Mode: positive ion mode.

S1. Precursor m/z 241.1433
135.1170  100% <C10H15+>
121.1014  99% <C9H13+>
241.1437  54% <C13H21O4+ (precursor)>
205.1225  53% <C13H17O2+ (loss of 2 H2O)>
163.1118  48% <C11H15O+ (loss of C2H6O3)>
223.1326  39% <C13H19O3+ (loss of H2O)>
125.0963  38% <C8H13O+>
107.0859  33% <C8H11+>
181.1223  28% <C11H17O2+ (loss of C2H4O2)>
177.1276  25% <C12H17O+ (loss of CH2O2 + H2O)>
119.0859  19% <C9H11+>
123.0806  18% <C8H11O+>
159.1170  17%
145.1012  16%
93.0704  15% <C7H9+>
95.0861  14% <C7H11+>
133.1013  13%
153.1276  12% <C10H17O+ (loss of C3H4O3)>
165.0911  11% <C10H13O2+ (loss of C3H8O2)>
109.1016  10% <C8H13+>
141.0910  9%
105.0703  9% <C8H9+>
167.0710  8%
81.0705  8% <C6H9+>
179.1063  8% <C11H15O2+ (loss of C2H6O2)>
135.0805  8% <C9H11O+>
161.0963  8% <C11H13O+ (loss of C2H8O3)>
195.1385  7% <C12H19O2+ (loss of CH2O2)>
109.0651  6% <C7H9O+>
153.0909  6% <C9H13O2+ (loss of C4H8O2)>
181.0865  6% <C10H13O3+ (loss of C3H8O)>
139.0757  5% <C8H11O2+>
169.0861  5%
209.1175  5%
125.0600  5%
195.1169  5%
Assignment: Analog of 3-Butylidene-6,7-dihydroxy-4,5,6,7-tetrahydro-2-benzofuran-1(3H)-one (CCC=Cc1oc(O)c2c1CCC(O)C2O); mass difference +16.0313, +CH4. Formula C13H20O4, [M+H]+. The formula is firmer than the structure. Eluted at 499 s.

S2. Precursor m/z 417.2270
417.2294  100% <C24H33O6+ (precursor)>
399.2179  45% <C24H31O5+ (loss of H2O)>
145.1017  42%
133.1016  41%
119.0859  40% <C9H11+>
157.1013  39%
399.1789  38%
353.2123  37% <C23H29O3+ (loss of CH2O2 + H2O)>
109.0653  34% <C7H9O+>
371.1846  33%
93.0706  33% <C7H9+>
381.2053  33%
121.1017  31% <C9H13+>
121.0652  31% <C8H9O+>
105.0703  30% <C8H9+>
163.1118  29% <C11H15O+>
209.1328  28% <C16H17+>
95.0862  28% <C7H11+>
353.1746  28% <C22H25O4+ (loss of C2H8O2)>
109.1016  27% <C8H13+>
81.0704  27% <C6H9+>
131.0860  26% <C10H11+>
123.0809  25% <C8H11O+>
147.1171  25% <C11H15+>
171.1172  25%
311.1652  25% <C20H23O3+>
325.1808  25% <C21H25O3+ (loss of C3H8O3)>
371.2244  25%
269.1541  24% <C18H21O2+>
203.1065  23% <C13H15O2+>
195.1177  23% <C15H15+>
135.0809  23% <C9H11O+>
95.0496  22% <C6H7O+>
91.0547  22% <C7H7+>
241.1234  22% <C16H17O2+>
187.1123  22% <C13H15O+>
Assignment: The ion is C24H33O6+. Estimated probability 1.00. Eluted at 514 s.

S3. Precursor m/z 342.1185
324.1090  100% <C15H18NO7+ (loss of H2O)>
342.1195  51% <C15H20NO8+ (precursor)>
306.0986  47% <C15H16NO6+ (loss of 2 H2O)>
278.1036  45% <C14H16NO5+ (loss of CH2O2 + H2O)>
325.0931  43% <C15H17O8+ (loss of NH3)>
325.1365  43%
307.1208  38%
307.0828  37% <C15H15O7+ (loss of H2O + NH3)>
296.1164  27%
189.0916  23% <C12H13O2+>
260.0935  23%
234.1130  22% <C13H16NO3+>
261.1140  22%
232.0983  21% <C13H14NO3+>
279.0881  19% <C14H15O6+ (loss of CH5NO2)>
261.0763  19% <C14H13O5+ (loss of CH7NO3)>
217.0858  18% <C13H13O3+>
177.0912  18% <C11H13O2+>
233.0808  17% <C13H13O4+>
297.1118  17%
324.0709  17%
111.0444  17% <C6H7O2+>
324.1451  16%
147.0806  16% <C10H11O+>
173.0962  15%
264.0878  15% <C13H14NO5+ (loss of C2H6O3)>
289.0719  15% <C15H13O6+ (loss of 2 H2O + NH3)>
123.0444  15% <C7H7O2+>
289.1105  14%
250.1074  14% <C13H16NO4+ (loss of C2H4O4)>
162.0915  14% <C10H12NO+>
306.0618  14%
282.0961  14%
98.0607  13% <C5H8NO+>
166.0863  13% <C9H12NO2+>
237.0882  12%
Assignment: The ion is C15H20NO8+. Estimated probability 0.98. Eluted at 113 s.

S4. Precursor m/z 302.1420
126.0221  100% <C2H8NO3S+>
177.1275  93% <C12H17O+>
135.1169  76% <C10H15+>
93.0704  71% <C7H9+>
149.1325  38% <C11H17+>
107.0859  32% <C8H11+>
79.0549  25% <C6H7+>
302.1428  23% <C14H24NO4S+ (precursor)>
159.1169  23%
81.0705  21% <C6H9+>
133.1013  20%
135.0806  16%
91.0548  13%
95.0861  13% <C7H11+>
117.0702  9% <C9H9+>
131.0857  9% <C10H11+>
121.1015  9% <C9H13+>
108.0118  8% <C2H6NO2S+>
105.0703  7% <C8H9+>
121.0650  7% <C8H9O+>
95.0496  6%
119.0858  5% <C9H11+>
194.0482  3%
149.0963  3%
109.0650  3%
85.0655  2%
Assignment: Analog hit: FA 18:3 amide of taurine | [M+H]+ | delta -84.0939 | -C6H12. Ion C14H24NO4S+, neutral C14H23NO4S. The formula is firmer than the structure. Eluted at 416 s.

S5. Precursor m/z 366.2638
85.0290  100% <C4H5O2+>
331.1922  36%
349.1654  32%
349.2031  28%
331.1550  23%
303.1971  20% <C19H27O3+ (loss of C2H9NO)>
95.0859  17% <C7H11+>
303.1606  16%
285.1861  16% <C19H25O2+ (loss of C2H11NO2)>
121.1012  16% <C9H13+>
93.0705  15% <C7H9+>
313.1813  15%
81.0705  15% <C6H9+>
173.1325  14% <C13H17+>
109.1015  12% <C8H13+>
107.0862  11% <C8H11+>
271.1700  11% <C18H23O2+ (loss of C3H13NO2)>
119.0863  11% <C9H11+>
317.1397  10%
133.1016  10%
145.1016  10%
229.1232  10%
157.1014  9%
243.1393  9%
105.0704  9% <C8H9+>
289.1826  8%
159.1175  8%
79.0551  8% <C6H7+>
171.1171  8%
137.0964  8% <C9H13O+>
131.0856  8% <C10H11+>
123.0812  7% <C8H11O+>
289.1465  7%
187.1495  7% <C14H19+>
271.1341  7%
157.0501  7% <C7H9O4+>
Assignment: The ion is C21H36NO4+. Class: Fatty Acyls. Estimated probability 1.00. Eluted at 522 s.

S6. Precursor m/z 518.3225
104.1074  100% <C5H14NO+>
459.2482  57% <C21H41NaO7P+ (loss of C3H9N)>
518.3291  20% <C24H50NNaO7P+ (precursor)>
86.0970  16% <C5H12N+>
146.9819  10% <C2H5NaO4P+>
119.0859  9% <C9H11+>
313.2734  9% <C19H37O3+>
93.0704  8% <C7H9+>
109.1017  8% <C8H13+>
81.0706  8% <C6H9+>
107.0860  7% <C8H11+>
147.1170  7% <C11H15+>
109.0652  7% <C7H9O+>
95.0860  6% <C7H11+>
145.1016  6%
121.1016  5% <C9H13+>
123.0809  5% <C8H11O+>
135.1169  5% <C10H15+>
135.0811  5% <C9H11O+>
131.0855  4% <C10H11+>
133.0860  4%
165.0918  4% <C10H13O2+>
483.2717  4%
149.0961  4% <C10H13O+>
199.1123  4%
157.1010  4%
233.1549  4%
89.0604  4%
155.1071  4%
83.0863  3%
229.1218  3%
450.2717  3%
197.1321  3%
94.0742  3%
198.1976  3%
221.1329  3%
Assignment: Likely formula C24H50NO7P ([M+Na]+, ion C24H50NNaO7P+). Estimated probability 0.98. Eluted at 615 s.

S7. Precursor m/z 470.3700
227.1752  100% <C12H23N2O2+>
86.0970  75% <C5H12N+>
199.1804  73% <C11H23N2O+>
340.2602  60% <C18H34N3O3+>
95.0861  19% <C7H11+>
107.0859  17% <C8H11+>
277.1802  15%
133.1014  15%
452.2494  12%
137.0967  12% <C9H13O+>
121.1013  11% <C9H13+>
123.0807  10% <C8H11O+>
109.0655  10% <C7H9O+>
93.0702  10% <C7H9+>
109.1015  9% <C8H13+>
81.0705  9% <C6H9+>
83.0497  9% <C5H7O+>
119.0860  9% <C9H11+>
207.1006  9%
145.1012  8%
161.0963  8% <C11H13O+>
157.1019  8%
135.0802  8% <C9H11O+>
159.0808  8% <C11H11O+>
205.1229  8% <C13H17O2+>
143.0854  8% <C11H11+>
203.1447  8%
159.1166  8%
111.0810  8% <C7H11O+>
95.0494  7% <C6H7O+>
99.0444  7% <C5H7O2+>
185.1323  7% <C14H17+>
195.1168  7% <C15H15+>
193.1217  7%
209.1339  7% <C16H17+>
189.1268  7%
Assignment: The ion is C24H48N5O4+. Estimated probability 0.97. Eluted at 565 s.

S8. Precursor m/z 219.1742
219.1742  100% <C15H23O+ (precursor)>
203.1430  19% <C14H19O+ (loss of CH4)>
159.1167  6%
145.1012  5%
173.0961  5%
159.0443  5%
159.0804  4%
173.1326  4% <C13H17+ (loss of C2H6O)>
131.0858  4% <C10H11+ (loss of C5H12O)>
133.1011  3%
201.1270  3%
119.0857  3% <C9H11+>
177.0901  3%
121.1013  3% <C9H13+ (loss of C6H10O)>
201.0897  3%
177.1266  2%
105.0703  2% <C8H9+>
161.0955  2%
191.1060  2%
107.0856  2% <C8H11+>
135.0806  2% <C9H11O+ (loss of C6H12)>
163.0753  2%
161.1323  2% <C12H17+ (loss of C3H6O)>
81.0703  2% <C6H9+>
91.0546  2% <C7H7+>
157.1010  2%
149.0960  1% <C10H13O+ (loss of C5H10)>
117.0698  1% <C9H9+>
175.1482  1% <C13H19+ (loss of C2H4O)>
121.0649  1% <C8H9O+ (loss of C7H14)>
145.0647  1%
191.1434  1% <C13H19O+ (loss of C2H4)>
147.1166  1% <C11H15+ (loss of C4H8O)>
109.0649  1% <C7H9O+>
93.0704  1% <C7H9+>
175.1120  1% <C12H15O+ (loss of C3H8)>
Assignment: The ion is C15H23O+. Estimated probability 1.00. Eluted at 438 s.

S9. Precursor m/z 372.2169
372.2184  100% <C22H30NO4+ (precursor)>
199.1484  18% <C15H19+>
354.2080  17% <C22H28NO3+ (loss of H2O)>
336.1973  12% <C22H26NO2+ (loss of 2 H2O)>
323.1470  5%
319.1918  4% <C19H27O4+ (loss of C3H3N)>
337.1634  4%
326.2137  4%
277.1440  3% <C16H21O4+ (loss of C6H9N)>
171.1173  3%
337.2014  3%
121.1016  3% <C9H13+>
308.2024  3% <C21H26NO+ (loss of CH2O2 + H2O)>
231.1394  3% <C15H19O2+>
159.1173  3%
157.1020  3%
217.1227  3% <C14H17O2+>
124.0762  2% <C7H10NO+>
175.1120  2% <C12H15O+>
235.1333  2% <C14H19O3+>
301.1801  2% <C19H25O3+ (loss of C3H5NO)>
273.1855  2% <C18H25O2+ (loss of C4H5NO2)>
123.0807  2% <C8H11O+>
105.0704  2% <C8H9+>
145.1011  2%
119.0861  2% <C9H11+>
354.1715  2%
163.1125  2% <C11H15O+>
179.1072  2% <C11H15O2+>
107.0860  2% <C8H11+>
318.1851  2% <C22H24NO+ (loss of 3 H2O)>
319.1567  2%
81.0703  2% <C6H9+>
109.1015  2% <C8H13+>
245.1546  2% <C16H21O2+>
295.1566  2% <C19H21NO2+•>
Assignment: The ion is C22H30NO4+. Estimated probability 1.00. Eluted at 494 s.

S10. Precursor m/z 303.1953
303.1955  100% <C19H27O3+ (precursor)>
285.1854  38% <C19H25O2+ (loss of H2O)>
95.0860  29% <C7H11+>
133.1014  26%
107.0859  24% <C8H11+>
285.1494  23%
257.1529  22%
123.0808  22% <C8H11O+>
173.0962  22%
257.1904  21% <C18H25O+ (loss of CH2O2)>
159.1170  21%
81.0705  20% <C6H9+>
243.1384  20% <C16H19O2+ (loss of C3H8O)>
145.1013  20%
157.1012  19%
229.1216  18%
173.1322  18% <C13H17+>
197.1325  18% <C15H17+>
109.1015  18%
119.0855  18% <C9H11+>
93.0704  17% <C7H9+>
109.0652  17% <C7H9O+>
105.0703  17% <C8H9+>
171.1169  16%
121.1014  16% <C9H13+>
151.0755  16%
147.1165  16% <C11H15+>
183.1165  15% <C14H15+>
187.1118  15% <C13H15O+>
215.1083  15% <C14H15O2+ (loss of C5H12O)>
131.0856  15% <C10H11+>
201.1270  15% <C14H17O+>
225.1277  15% <C16H17O+ (loss of C3H10O2)>
169.1024  14% <C13H13+>
243.1757  14% <C17H23O+ (loss of C2H4O2)>
199.1479  14% <C15H19+>
Assignment: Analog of Damsin (C=C1C(=O)OC2C1CCC(C)C1CCC(=O)C12C); mass difference +54.0470, +C4H6. So [M+H]+ of C19H26O3. The scaffold is a hypothesis. Eluted at 576 s.

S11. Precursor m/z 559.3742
559.3746  100% <C32H51N2O6+ (precursor)>
541.3644  13% <C32H49N2O5+ (loss of H2O)>
135.0804  6% <C9H11O+>
95.0859  5% <C7H11+>
159.0811  5% <C11H11O+>
149.0959  4% <C10H13O+>
95.0496  4% <C6H7O+>
105.0703  4% <C8H9+>
107.0858  3% <C8H11+>
441.3094  3% <C24H43NO6+•>
173.0968  3%
121.1015  3% <C9H13+>
243.1383  3% <C16H19O2+>
177.0911  3% <C11H13O2+>
145.1013  3%
187.1108  3%
147.1164  3% <C11H15+>
81.0705  3% <C6H9+>
83.0497  3% <C5H7O+>
119.0860  3% <C9H11+>
189.0898  3%
523.3510  3%
177.1276  3% <C12H17O+>
157.1025  2%
123.0813  2% <C8H11O+>
123.0453  2% <C7H7O2+>
159.1155  2%
91.0548  2% <C7H7+>
99.9857  2%
Assignment: Tentative composition C32H51N2O6+. Estimated probability 0.58. Eluted at 503 s.

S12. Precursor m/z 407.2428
357.2061  100% <C22H29O4+ (loss of CH6O2)>
301.1799  46% <C19H25O3+>
287.1278  33%
329.2115  30% <C21H29O3+ (loss of C2H6O3)>
339.1948  15%
121.1011  12% <C9H13+>
375.2193  11%
145.1013  11%
231.1003  10%
133.1015  10%
311.2003  9% <C21H27O2+ (loss of C2H8O4)>
259.1326  9%
95.0861  9% <C7H11+>
109.1014  9% <C8H13+>
159.1170  8%
121.0651  8% <C8H9O+>
175.1122  8% <C12H15O+>
95.0496  8% <C6H7O+>
157.1014  8%
119.0859  7% <C9H11+>
203.1070  7% <C13H15O2+>
107.0860  7% <C8H11+>
93.0705  7% <C7H9+>
241.1218  7%
81.0704  7% <C6H9+>
161.0964  7% <C11H13O+>
131.0857  7% <C10H11+>
135.0804  7% <C9H11O+>
169.1013  7% <C13H13+>
123.0806  6% <C8H11O+>
147.1171  6% <C11H15+>
171.1172  6%
213.1271  6% <C15H17O+>
185.1326  6% <C14H17+>
173.0963  6%
105.0704  6% <C8H9+>
Assignment: Likely formula C23H34O6 ([M+H]+, ion C23H35O6+). Estimated probability 0.90. Eluted at 595 s.

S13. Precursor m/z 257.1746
175.1481  100% <C13H19+ (loss of CH6O4)>
95.0860  48% <C7H11+>
240.0971  48%
119.0859  41% <C9H11+>
133.1016  38%
81.0705  36% <C6H9+>
211.1480  33%
123.1170  30% <C9H15+>
107.0858  30% <C8H11+>
239.1432  30%
197.1329  30%
105.0701  29% <C8H9+>
169.1008  29% <C13H13+ (loss of CH12O4)>
183.1166  28%
147.1170  28% <C11H15+>
157.1014  27%
161.1326  27% <C12H17+ (loss of C2H8O4)>
171.1168  27%
243.1581  26%
221.1546  25% <C14H21O2+ (loss of 2 H2O)>
121.1016  23% <C9H13+>
185.1331  23% <C14H17+ (loss of H8O4)>
211.1126  21%
215.1436  21%
93.0704  21% <C7H9+>
109.1018  20% <C8H13+>
145.1017  19%
135.1174  19% <C10H15+>
161.0967  19% <C11H13O+ (loss of C3H12O3)>
83.0862  18% <C6H11+>
197.0964  17%
143.0858  17% <C11H11+>
91.0547  16% <C7H7+>
203.1437  16% <C14H19O+ (loss of 3 H2O)>
159.1176  16%
199.1488  15%
Assignment: Likely formula C14H24O4 ([M+H]+, ion C14H25O4+). Estimated probability 0.91. Eluted at 577 s.

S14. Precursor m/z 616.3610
616.3611  100% <C31H55NO9P+ (precursor)>
518.3840  83% <C31H52NO5+ (loss of H3PO4)>
500.3733  33%
156.1020  18% <C8H14NO2+>
482.3629  13%
294.2062  12% <C17H28NO3+>
220.1696  10% <C14H22NO+>
580.3395  10% <C31H51NO7P+ (loss of 2 H2O)>
598.3503  9% <C31H53NO8P+ (loss of H2O)>
266.2115  8% <C16H28NO2+>
110.0968  7% <C7H12N+>
426.3358  7% <C21H49NO5P+>
95.0860  7% <C7H11+>
408.3257  7%
124.1123  6% <C8H14N+>
192.1749  6% <C13H22N+>
107.0859  5% <C8H11+>
318.1462  5%
138.0915  5% <C8H12NO+>
147.1168  4% <C11H15+>
210.1488  4% <C12H20NO2+>
198.1489  4% <C11H20NO2+>
113.0964  4% <C7H13O+>
133.1012  4%
81.0705  4% <C6H9+>
119.0858  4% <C9H11+>
121.1014  3% <C9H13+>
105.0704  3%
189.1635  3%
93.0705  3%
159.1167  3%
175.1485  3%
109.1016  2%
177.1276  2%
135.1168  2%
82.0657  2%
Assignment: Tentative composition C31H55NO9P+. This ion alone may not settle the call. Estimated probability 0.68. Eluted at 600 s.

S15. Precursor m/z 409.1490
409.1529  100% <C20H25O9+ (precursor)>
345.1341  86% <C19H21O6+ (loss of CH2O2 + H2O)>
391.1374  82%
373.1267  65%
299.1286  59% <C18H19O4+>
327.1227  58% <C19H19O5+ (loss of CH6O4)>
285.1129  49% <C17H17O4+>
317.1389  46% <C18H21O5+ (loss of C2H4O4)>
257.1169  44%
363.1461  43% <C19H23O7+ (loss of CH2O2)>
253.1228  42% <C17H17O2+>
271.1331  39% <C17H19O3+>
281.1174  39% <C18H17O3+>
239.1073  38% <C16H15O2+>
241.1227  35% <C16H17O2+>
173.0959  33%
327.1597  33%
215.1067  32% <C14H15O2+>
229.1223  31% <C15H17O2+>
267.1016  31% <C17H15O3+>
255.1381  30% <C17H19O2+>
243.1011  30%
373.1704  30%
391.1824  30%
211.1121  30% <C15H15O+>
157.1013  30%
185.0963  29% <C13H13O+>
109.0652  28% <C7H9O+>
227.1070  27% <C15H15O2+>
301.1448  27% <C18H21O4+>
225.1275  27% <C16H17O+>
303.1248  27%
197.0962  26% <C14H13O+>
243.1374  26%
271.0958  26%
213.0912  26% <C14H13O2+>
Assignment: The ion is C20H25O9+. Estimated probability 1.00. Eluted at 261 s.

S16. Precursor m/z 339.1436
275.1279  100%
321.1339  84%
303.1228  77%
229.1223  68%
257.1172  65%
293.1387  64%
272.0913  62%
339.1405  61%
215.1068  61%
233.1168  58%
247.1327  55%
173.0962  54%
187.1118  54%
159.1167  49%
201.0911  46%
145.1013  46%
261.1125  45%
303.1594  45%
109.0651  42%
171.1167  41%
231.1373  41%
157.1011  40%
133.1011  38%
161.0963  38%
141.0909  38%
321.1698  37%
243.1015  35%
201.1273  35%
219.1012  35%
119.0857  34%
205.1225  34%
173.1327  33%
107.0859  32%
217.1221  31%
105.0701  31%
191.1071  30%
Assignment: Unknown. Eluted at 308 s.

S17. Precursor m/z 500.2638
500.2663  100% <C28H38NO7+ (precursor)>
171.0805  37% <C12H11O+>
110.0604  25%
255.1375  19%
237.1278  17% <C17H17O+>
165.0912  14% <C10H13O2+>
143.0858  13% <C11H11+>
147.0806  13% <C10H11O+>
227.1436  13% <C16H19O+>
105.0703  12% <C8H9+>
183.1167  11% <C14H15+>
157.1015  11%
185.1326  10% <C14H17+>
209.1328  10% <C16H17+>
211.1126  10% <C15H15O+>
119.0859  9% <C9H11+>
93.0706  9% <C7H9+>
213.1283  8% <C15H17O+>
95.0862  8% <C7H11+>
109.0657  7% <C7H9O+>
199.1131  6% <C14H15O+>
181.1019  6% <C14H13+>
123.0811  6% <C8H11O+>
169.1022  6% <C13H13+>
107.0863  6% <C8H11+>
109.1017  6% <C8H13+>
131.0862  6% <C10H11+>
155.0860  6% <C12H11+>
91.0550  6% <C7H7+>
145.1018  6%
121.1017  6% <C9H13+>
185.0970  6% <C13H13O+>
137.0965  5% <C9H13O+>
225.1283  5% <C16H17O+>
175.0757  5% <C11H11O2+>
159.0812  5% <C11H11O+>
Assignment: The ion is C28H38NO7+. Estimated probability 0.97. Eluted at 565 s.

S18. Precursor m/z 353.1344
353.1334  100% <C16H21N2O7+ (precursor)>
335.1235  98% <C16H19N2O6+ (loss of H2O)>
309.1446  29% <C15H21N2O5+ (loss of CO2)>
138.0551  27% <C7H8NO2+>
307.1270  26%
317.1104  25%
336.1092  24% <C16H18NO7+ (loss of NH3)>
289.1137  22%
290.1017  17%
335.0839  14%
335.1600  14%
173.0962  14%
291.1333  13%
275.0982  13%
293.1115  13%
246.1123  12% <C14H16NO3+>
318.0973  12% <C16H16NO6+ (loss of H2O + NH3)>
243.0990  12% <C10H15N2O5+>
271.0994  12%
292.1180  11% <C15H18NO5+ (loss of CH3NO2)>
263.1396  11% <C14H19N2O3+ (loss of C2H2O4)>
159.0810  11% <C11H11O+>
215.1068  10% <C14H15O2+>
201.0916  10% <C13H13O2+>
199.1121  9% <C14H15O+>
197.0967  9% <C14H13O+>
289.0762  9%
185.0963  9% <C13H13O+>
225.0915  8% <C15H13O2+>
145.1013  8%
261.1155  8%
171.0812  8% <C12H11O+>
247.1069  8%
307.0875  8%
205.0867  8% <C12H13O3+>
169.1015  8% <C13H13+>
Assignment: The ion is C16H21N2O7+. Estimated probability 0.99. Eluted at 134 s.

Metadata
Source given for the study: environmental samples
Acquired on: Q Exactive
Preparation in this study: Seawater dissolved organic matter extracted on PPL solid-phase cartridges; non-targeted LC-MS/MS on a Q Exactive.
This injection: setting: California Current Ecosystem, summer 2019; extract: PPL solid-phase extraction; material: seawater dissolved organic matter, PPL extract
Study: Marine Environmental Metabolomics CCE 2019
